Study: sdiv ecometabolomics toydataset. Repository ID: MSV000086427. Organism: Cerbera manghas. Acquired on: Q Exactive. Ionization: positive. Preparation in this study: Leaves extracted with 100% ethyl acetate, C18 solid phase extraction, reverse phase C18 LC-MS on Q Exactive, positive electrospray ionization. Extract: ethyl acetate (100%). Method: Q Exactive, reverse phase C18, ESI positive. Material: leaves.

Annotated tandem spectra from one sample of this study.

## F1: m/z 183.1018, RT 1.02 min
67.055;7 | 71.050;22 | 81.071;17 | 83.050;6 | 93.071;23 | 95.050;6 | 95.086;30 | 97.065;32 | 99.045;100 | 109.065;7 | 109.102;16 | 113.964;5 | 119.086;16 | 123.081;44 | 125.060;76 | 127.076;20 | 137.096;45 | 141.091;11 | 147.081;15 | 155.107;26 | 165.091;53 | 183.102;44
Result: Composition C10H15O3+; not identified further. (p = 1.00).
Peaks:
  m/z 67.055 C5H7+ (loss of C5H8O3)
  m/z 71.050 C4H7O+ (loss of C6H8O2)
  m/z 81.071 C6H9+ (loss of C4H6O3)
  m/z 83.050 C5H7O+ (loss of C5H8O2)
  m/z 93.071 C7H9+ (loss of C3H6O3)
  m/z 95.050 C6H7O+ (loss of C4H8O2)
  m/z 95.086 C7H11+ (loss of C3H4O3)
  m/z 97.065 C6H9O+ (loss of C4H6O2)
  m/z 99.045 C5H7O2+ (loss of C5H8O)
  m/z 109.065 C7H9O+ (loss of C3H6O2)
  m/z 109.102 C8H13+ (loss of C2H2O3)
  m/z 119.086 C9H11+ (loss of CH2O2 + H2O)
  m/z 123.081 C8H11O+ (loss of C2H4O2)
  m/z 125.060 C7H9O2+ (loss of C3H6O)
  m/z 127.076 C7H11O2+ (loss of C3H4O)
  m/z 137.096 C9H13O+ (loss of CH2O2)
  m/z 141.091 C8H13O2+ (loss of C2H2O)
  m/z 147.081 C10H11O+ (loss of 2 H2O)
  m/z 155.107 C9H15O2+ (loss of CO)
  m/z 165.091 C10H13O2+ (loss of H2O)
  m/z 183.102 C10H15O3+ (precursor)

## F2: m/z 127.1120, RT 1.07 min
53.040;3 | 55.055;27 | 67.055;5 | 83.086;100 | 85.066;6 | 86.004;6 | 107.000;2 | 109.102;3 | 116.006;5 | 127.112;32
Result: Composition C8H15O+; not identified further. (p = 0.96).
Peaks:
  m/z 55.055 C4H7+ (loss of C4H8O)
  m/z 67.055 C5H7+ (loss of C3H8O)
  m/z 83.086 C6H11+ (loss of C2H4O)
  m/z 85.066 C5H9O+ (loss of C3H6)
  m/z 127.112 C8H15O+ (precursor)
Structure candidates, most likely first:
  2,3,6-trimethyloxan-4-ol, CC1CC(O)C(C)C(C)O1 as [M+H-H2O]+ 0.13
  4,4,6-trimethyloxan-2-ol, CC1CC(C)(C)CC(O)O1 as [M+H-H2O]+ 0.03
  3-methylhept-5-enal, CC=CCC(C)CC=O as [M+H]+ 0.03
  something else 0.81

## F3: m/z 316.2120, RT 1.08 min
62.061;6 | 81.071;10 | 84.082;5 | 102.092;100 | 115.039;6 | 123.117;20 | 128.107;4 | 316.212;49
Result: C16H30NO5+; most likely C16H29NO5 as [M+H]+. No structure assigned. (p = 0.91).
Peaks:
  m/z 62.061 C2H8NO+
  m/z 81.071 C6H9+
  m/z 84.082 C5H10N+
  m/z 102.092 C5H12NO+
  m/z 115.039 C5H7O3+
  m/z 123.117 C9H15+ (loss of C7H15NO5)
  m/z 128.107 C7H14NO+ (loss of C9H16O4)
  m/z 316.212 C16H30NO5+ (precursor)
Structure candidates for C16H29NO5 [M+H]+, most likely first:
  COC(=O)CCC(=O)OCCN1C(C)(C)CC(O)CC1(C)C 0.11
  CC1(C)CC(OC(=O)CCCC(=O)O)CC(C)(C)N1CCO (in silico) 0.03
  COC(=O)CCC(=O)OC1CC(C)(C)N(CCO)C(C)(C)C1 (in silico) 0.03
  something else 0.83

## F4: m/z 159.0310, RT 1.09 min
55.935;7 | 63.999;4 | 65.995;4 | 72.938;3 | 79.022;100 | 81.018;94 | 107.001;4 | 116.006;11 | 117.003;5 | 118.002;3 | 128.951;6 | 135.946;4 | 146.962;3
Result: No annotation.

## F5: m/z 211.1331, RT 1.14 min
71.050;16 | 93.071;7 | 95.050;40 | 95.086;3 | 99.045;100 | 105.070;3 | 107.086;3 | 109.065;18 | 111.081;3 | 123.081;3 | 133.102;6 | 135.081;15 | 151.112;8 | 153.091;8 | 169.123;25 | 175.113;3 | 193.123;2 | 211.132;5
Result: Composition C12H19O3+; not identified further. (p = 1.00).
Peaks:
  m/z 71.050 C4H7O+ (loss of C8H12O2)
  m/z 93.071 C7H9+ (loss of C5H10O3)
  m/z 95.050 C6H7O+ (loss of C6H12O2)
  m/z 99.045 C5H7O2+ (loss of C7H12O)
  m/z 109.065 C7H9O+ (loss of C5H10O2)
  m/z 135.081 C9H11O+ (loss of C3H8O2)
  m/z 151.112 C10H15O+ (loss of C2H4O2)
  m/z 153.091 C9H13O2+ (loss of C3H6O)
  m/z 169.123 C10H17O2+ (loss of C2H2O)
  m/z 211.132 C12H19O3+ (precursor)

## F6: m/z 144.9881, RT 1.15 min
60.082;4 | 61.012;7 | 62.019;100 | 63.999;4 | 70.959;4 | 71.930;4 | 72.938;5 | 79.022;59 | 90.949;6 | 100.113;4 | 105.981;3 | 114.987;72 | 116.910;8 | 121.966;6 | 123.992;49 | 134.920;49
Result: No annotation.

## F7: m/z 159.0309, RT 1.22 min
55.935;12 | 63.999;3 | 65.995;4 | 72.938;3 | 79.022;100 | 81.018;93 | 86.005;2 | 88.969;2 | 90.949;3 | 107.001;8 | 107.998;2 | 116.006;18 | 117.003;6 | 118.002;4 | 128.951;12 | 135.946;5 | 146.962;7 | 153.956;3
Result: No annotation.

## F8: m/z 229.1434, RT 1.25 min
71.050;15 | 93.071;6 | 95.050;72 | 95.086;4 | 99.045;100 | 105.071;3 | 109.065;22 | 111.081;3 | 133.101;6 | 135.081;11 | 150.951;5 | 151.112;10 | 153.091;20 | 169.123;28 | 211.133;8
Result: C12H21O4+; most likely C12H20O4 as [M+H]+. No structure assigned. (p = 0.96).
Peaks:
  m/z 71.050 C4H7O+ (loss of C8H14O3)
  m/z 93.071 C7H9+ (loss of C5H12O4)
  m/z 95.050 C6H7O+ (loss of C6H14O3)
  m/z 99.045 C5H7O2+ (loss of C7H14O2)
  m/z 109.065 C7H9O+ (loss of C5H12O3)
  m/z 135.081 C9H11O+ (loss of C3H10O3)
  m/z 151.112 C10H15O+ (loss of C2H6O3)
  m/z 153.091 C9H13O2+ (loss of C3H8O2)
  m/z 169.123 C10H17O2+ (loss of C2H4O2)
  m/z 211.133 C12H19O3+ (loss of H2O)
